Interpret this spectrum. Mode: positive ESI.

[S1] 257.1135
69.0338 (22, C4H5O+), 70.0655 (51, C4H8N+), 84.0809 (15, C5H10N+), 110.0714 (18), 116.0708 (42, C5H10NO2+), 123.0555 (104, C6H7N2O+), 141.0662 (264, C6H9N2O2+), 142.0694 (18), 144.0770 (25), 158.9221 (15), 227.1139 (21), 239.1028 (129, C11H15N2O4+ loss of H2O), 240.1066 (16), 257.1133 (999, C11H17N2O5+ precursor)
Identity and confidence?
C11H17N2O5+; most likely C11H16N2O5 as [M+H]+. No structure assigned. Retention 0.3 min.

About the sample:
Organism: Homo sapiens
MS platform: Q Exactive
Study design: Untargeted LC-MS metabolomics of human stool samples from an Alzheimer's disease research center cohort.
This injection: material: stool
Project: U19 Stanford ADRC Samples
Accession: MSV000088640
